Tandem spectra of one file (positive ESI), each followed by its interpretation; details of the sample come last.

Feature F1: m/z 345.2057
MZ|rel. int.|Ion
71.0491|9|C4H7O+
81.0698|13|C6H9+
87.0440|43|C4H7O2+
95.0854|12|C7H11+
107.0854|13|C8H11+
109.1011|26|C8H13+
115.0389|19|C5H7O3+
119.0854|15|C9H11+
133.1010|8|C10H13+
143.0853|8|C11H11+
145.1010|49|C11H13+
147.1168|13|C11H15+ (C10H14O4 lost)
157.1010|13|C12H13+ (C9H16O4 lost)
159.1166|17|C12H15+ (C9H14O4 lost)
169.1010|9|C13H13+ (C8H16O4 lost)
171.1167|9|C13H15+ (C8H14O4 lost)
185.1323|10|C14H17+ (C7H12O4 lost)
187.1125|8|C13H15O+ (C8H14O3 lost)
187.1480|98|C14H19+ (C7H10O4 lost)
188.1513|8|
199.1480|11|C15H19+ (C6H10O4 lost)
201.0908|10|C13H13O2+ (C8H16O2 lost)
201.1635|12|C15H21+ (C6H8O4 lost)
213.1276|8|C15H17O+ (C6H12O3 lost)
213.1634|9|C16H21+ (C5H8O4 lost)
225.1274|10|C16H17O+ (C5H12O3 lost)
229.1581|15|C16H21O+ (C5H8O3 lost)
231.1737|9|C16H23O+ (C5H6O3 lost)
241.1221|10|C16H17O2+ (C5H12O2 lost)
259.1326|9|C16H19O3+ (C5H10O lost)
267.1740|8|C19H23O+ (C2H6O3 lost)
281.1896|11|C20H25O+ (CH2O2 + H2O lost)
299.1998|13|C20H27O2+ (CH2O2 lost)
309.1843|25|C21H25O2+ (2 H2O lost)
327.1949|47|C21H27O3+ (H2O lost)
345.2055|100|C21H29O4+ (precursor)
Annotation: Composition C21H29O4+; not identified further. Estimated probability 1.00. Elutes at 221 s.

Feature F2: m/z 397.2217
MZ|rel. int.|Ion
69.0700|36|C5H9+
71.0491|22|C4H7O+
81.0699|27|C6H9+
87.0440|29|C4H7O2+
95.0491|47|C6H7O+
95.0854|25|C7H11+
99.0441|24|C5H7O2+
107.0854|36|C8H11+
109.1011|76|C8H13+
115.0388|19|C5H7O3+
119.0855|24|C9H11+
121.1011|32|
125.0961|49|C8H13O+
127.1118|39|C8H15O+
133.1013|23|C10H13+
143.1066|67|C8H15O2+
145.1012|38|C11H13+
147.1168|31|C11H15+
149.0959|21|C10H13O+
157.1014|19|C12H13+
159.1166|22|C12H15+
173.0959|29|C12H13O+
175.0753|41|C11H11O2+
191.1067|25|C12H15O2+
195.0652|33|C10H11O4+
209.1530|28|C13H21O2+ (C8H12O5 lost)
233.1533|34|C15H21O2+ (C6H12O5 lost)
275.1263|22|
276.1287|20|
315.1949|21|C20H27O3+ (CH6O4 lost)
317.1381|21|C18H21O5+ (C3H12O2 lost)
325.1791|24|C21H25O3+ (H8O4 lost)
343.1898|66|C21H27O4+ (3 H2O lost)
360.1490|25|
361.2000|100|C21H29O5+ (2 H2O lost)
379.2114|60|C21H31O6+ (H2O lost)
Annotation: Composition C21H33O7+; not identified further. Estimated probability 1.00. Elutes at 219 s.

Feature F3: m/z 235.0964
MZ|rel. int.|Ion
119.0854|3|
129.0698|4|
133.1011|3|
161.0597|3|
161.0959|21|C11H13O+ (C2H2O3 lost)
174.0674|10|C11H10O2+•
175.0752|34|C11H11O2+ (C2H4O2 lost)
175.1113|5|
185.0596|18|C12H9O2+ (CH6O2 lost)
189.0909|35|C12H13O2+ (CH2O2 lost)
189.1268|3|
191.0702|11|C11H11O3+ (C2H4O lost)
217.0857|100|C13H13O3+ (H2O lost)
217.1206|5|
218.0894|7|
235.0945|37|C13H15O4+ (precursor)
Annotation: Likely formula C13H14O4 ([M+H]+, ion C13H15O4+). Estimated probability 0.83. Elutes at 221 s.

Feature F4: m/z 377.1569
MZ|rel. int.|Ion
81.0715|2|
87.0457|1|
95.0872|1|
107.0874|2|
109.1030|3|
121.1031|1|
133.1032|1|
145.1033|2|
157.1011|2|C12H13+
159.1167|1|C12H15+
161.0229|1|
161.0967|1|
161.1198|3|
162.0914|2|
173.0959|2|C12H13O+
187.1481|1|C14H19+ (C4H7NaO7 lost)
201.1275|1|C14H17O+ (C4H9NaO6 lost)
203.1068|2|C13H15O2+ (C5H11NaO5 lost)
217.1221|1|
227.1434|1|
261.1112|1|C15H17O4+ (C3H9NaO3 lost)
274.1433|1|
275.1255|1|
295.1703|1|
313.1806|1|
323.1637|1|
330.2060|16|
331.2106|5|
341.1359|7|
341.1751|4|
358.1340|5|
358.2011|3|
359.1461|33|C18H24NaO6+ (H2O lost)
359.1855|3|
360.1498|3|
377.1564|100|C18H26NaO7+ (precursor)
Annotation: Likely formula C18H26O7 ([M+Na]+, ion C18H26NaO7+). Estimated probability 0.98. Elutes at 220 s.

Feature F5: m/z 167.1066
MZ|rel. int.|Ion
55.0181|4|C3H3O+ (C7H12O lost)
55.0546|4|C4H7+ (C6H8O2 lost)
67.0543|11|C5H7+ (C5H8O2 lost)
69.0699|9|C5H9+ (C5H6O2 lost)
79.0542|53|C6H7+ (C4H8O2 lost)
81.0699|23|C6H9+ (C4H6O2 lost)
83.0491|7|C5H7O+ (C5H8O lost)
84.0808|4|
84.9596|41|
85.0283|5|C4H5O2+ (C6H10 lost)
86.0963|4|
91.0542|5|C7H7+ (C3H8O2 lost)
93.0698|40|C7H9+ (C3H6O2 lost)
95.0491|4|C6H7O+ (C4H8O lost)
95.0855|9|C7H11+ (C3H4O2 lost)
97.0647|21|C6H9O+ (C4H6O lost)
102.9702|12|
105.0698|7|C8H9+ (C2H6O2 lost)
107.0490|8|C7H7O+ (C3H8O lost)
107.0855|40|C8H11+ (C2H4O2 lost)
111.0440|20|C6H7O2+ (C4H8 lost)
120.9807|5|
121.0646|13|C8H9O+ (C2H6O lost)
121.1011|75|
122.1044|5|
123.0803|12|C8H11O+ (C2H4O lost)
125.0597|59|C7H9O2+ (C3H6 lost)
126.0547|4|
131.0854|8|C10H11+ (2 H2O lost)
139.0750|5|C8H11O2+ (C2H4 lost)
139.1116|16|C9H15O+ (CO lost)
143.9968|5|
149.0597|23|
149.0960|35|C10H13O+ (H2O lost)
150.0540|7|
167.1064|100|C10H15O2+ (precursor)
Annotation: Likely formula C10H14O2 ([M+H]+, ion C10H15O2+). Estimated probability 0.75. Elutes at 221 s.
Structure candidates for C10H14O2 [M+H]+, most likely first: 20% Perillic acid, C=C(C)C1CC=C(C(=O)O)CC1 | 6% myrtenic acid, CC1(C)C2CC=C(C(=O)O)C1C2 | 74% other

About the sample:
Source: Alternaria
Acquired on: Q Exactive
Material: fungal culture extract
Time: 3 weeks
Extract: ethyl acetate
Method: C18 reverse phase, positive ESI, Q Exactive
Study: Chemical and Genetic Fungal Diversity
Keywords: LCMS, ALTERNARIA
Repository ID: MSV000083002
